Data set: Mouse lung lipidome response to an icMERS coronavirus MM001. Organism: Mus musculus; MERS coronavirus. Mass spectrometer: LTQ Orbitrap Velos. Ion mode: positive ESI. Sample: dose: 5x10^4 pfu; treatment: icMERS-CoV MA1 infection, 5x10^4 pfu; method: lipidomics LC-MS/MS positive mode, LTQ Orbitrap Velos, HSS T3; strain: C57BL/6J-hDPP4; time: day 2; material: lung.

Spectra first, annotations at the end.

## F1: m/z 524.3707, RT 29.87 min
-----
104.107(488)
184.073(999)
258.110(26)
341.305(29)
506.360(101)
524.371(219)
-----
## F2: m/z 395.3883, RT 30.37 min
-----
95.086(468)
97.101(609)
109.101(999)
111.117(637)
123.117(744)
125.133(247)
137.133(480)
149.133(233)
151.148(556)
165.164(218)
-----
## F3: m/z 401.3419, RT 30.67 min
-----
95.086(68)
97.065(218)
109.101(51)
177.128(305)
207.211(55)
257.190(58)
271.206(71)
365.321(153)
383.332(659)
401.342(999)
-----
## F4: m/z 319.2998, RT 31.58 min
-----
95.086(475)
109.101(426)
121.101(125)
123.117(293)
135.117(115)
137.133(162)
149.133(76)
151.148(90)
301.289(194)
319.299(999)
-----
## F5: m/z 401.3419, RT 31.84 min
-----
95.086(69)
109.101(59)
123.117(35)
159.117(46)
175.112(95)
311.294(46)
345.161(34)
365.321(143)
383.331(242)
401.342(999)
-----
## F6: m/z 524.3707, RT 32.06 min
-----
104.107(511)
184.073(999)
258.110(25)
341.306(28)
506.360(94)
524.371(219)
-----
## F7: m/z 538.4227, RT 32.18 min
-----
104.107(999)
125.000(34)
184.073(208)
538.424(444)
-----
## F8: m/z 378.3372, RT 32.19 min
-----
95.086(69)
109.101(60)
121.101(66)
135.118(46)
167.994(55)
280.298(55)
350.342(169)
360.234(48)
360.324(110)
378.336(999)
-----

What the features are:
F1 (524.3707): Fragments are those of a lysophosphatidylcholine. Mass fits LPC 18:0, C26H54NO7P, as [M+H]+.
Fragment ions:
  m/z 104.107 C5H14NO+
  m/z 184.073 C5H15NO4P+
  m/z 506.360 C26H53NO6P+ (H2O lost)
  m/z 524.371 precursor
F2 (395.3883): C26H51O2+; most likely C26H50O2 as [M+H]+. No structure assigned. Estimated probability 0.81.
Fragment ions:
  m/z 95.086 C7H11+
  m/z 97.101 C7H13+
  m/z 109.101 C8H13+
  m/z 111.117 C8H15+
  m/z 123.117 C9H15+
  m/z 125.133 C9H17+
  m/z 137.133 C10H17+
  m/z 149.133 C11H17+
  m/z 151.148 C11H19+
  m/z 165.164 C12H21+
F3 (401.3419): [M+H]+ of C27H44O2. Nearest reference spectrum 7-alpha-hydroxy-4-cholesten-3-one, C12(C)CCC(=O)C=C1CC(O)C1C2CCC2(C)C(C(C)CCCC(C)C)CCC12; the fit is partial, so an isomer is as likely. Alternative with the same formula: 7alpha-Hydroxy-4-cholesten-3-one (CC(C)CCCC(C)C1CCC2C3C(O)C=C4CC(=O)CCC4(C)C3CCC12C). Class: Lipids and lipid-like molecules > Steroids and steroid derivatives.
Fragment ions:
  m/z 95.086 C7H11+
  m/z 97.065 C6H9O+
  m/z 109.101 C8H13+
  m/z 177.128 C12H17O+
  m/z 207.211 C15H27+
  m/z 257.190 C18H25O+
  m/z 271.206 C19H27O+
  m/z 365.321 C27H41+ (2 H2O lost)
  m/z 383.332 C27H43O+ (H2O lost)
  m/z 401.342 precursor
F4 (319.2998): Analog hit: FA 18:2 | [M+H-H2O]+ | delta +56.0626 | +C4H8. 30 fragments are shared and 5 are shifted. That gives C22H39O+. Reads as C4H8 more (longer chain).
Fragment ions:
  m/z 95.086 C7H11+
  m/z 109.101 C8H13+
  m/z 121.101 C9H13+
  m/z 123.117 C9H15+
  m/z 135.117 C10H15+
  m/z 137.133 C10H17+
  m/z 149.133 C11H17+
  m/z 151.148 C11H19+
  m/z 301.289 C22H37+ (H2O lost)
  m/z 319.299 precursor
F5 (401.3419): C27H45O2+; most likely C27H44O2 as [M+H]+. No structure assigned. Likely class: Steroids and steroid derivatives.
Candidates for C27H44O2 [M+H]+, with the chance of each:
  CC(C)CCCC(C)C1CCC2C3CC(O)C4=CC(=O)CCC4(C)C3CCC12C 15%
  CC(C)CCCC(C)C1CCC2C3CCC45OC4C(=O)CCC5(C)C3CCC12C 8%
  CC(C)CCCC(C)C1CCC2C3C(O)CC4=CCC(=O)CC4(C)C3CCC12C 7%
  not listed 70%
Fragment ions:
  m/z 95.086 C7H11+
  m/z 109.101 C8H13+
  m/z 123.117 C9H15+
  m/z 159.117 C12H15+
  m/z 175.112 C12H15O+
  m/z 311.294 C20H39O2+ (C7H6 lost)
  m/z 365.321 C27H41+ (2 H2O lost)
  m/z 383.331 C27H43O+ (H2O lost)
  m/z 401.342 precursor
F6 (524.3707): [M+H]+ of LPC 18:0, C26H54NO7P (rule-based lipid annotation). The spectrum gives chain length, not branching or attachment site.
Fragment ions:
  m/z 104.107 C5H14NO+
  m/z 184.073 C5H15NO4P+
  m/z 506.360 C26H53NO6P+ (H2O lost)
  m/z 524.371 precursor
F7 (538.4227): Composition C28H61NO6P+; not identified further.
Fragment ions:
  m/z 104.107 C5H14NO+
  m/z 184.073 C5H15NO4P+
  m/z 538.424 precursor
F8 (378.3372): Composition C24H44NO2+; not identified further. Estimated probability 0.98.
Fragment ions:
  m/z 95.086 C7H11+
  m/z 109.101 C8H13+
  m/z 121.101 C9H13+
  m/z 135.118 C10H15+
  m/z 280.298 C19H38N+ (C5H6O2 lost)
  m/z 350.342 C23H44NO+ (CO lost)
  m/z 360.324 C24H42NO+ (H2O lost)
  m/z 378.336 precursor
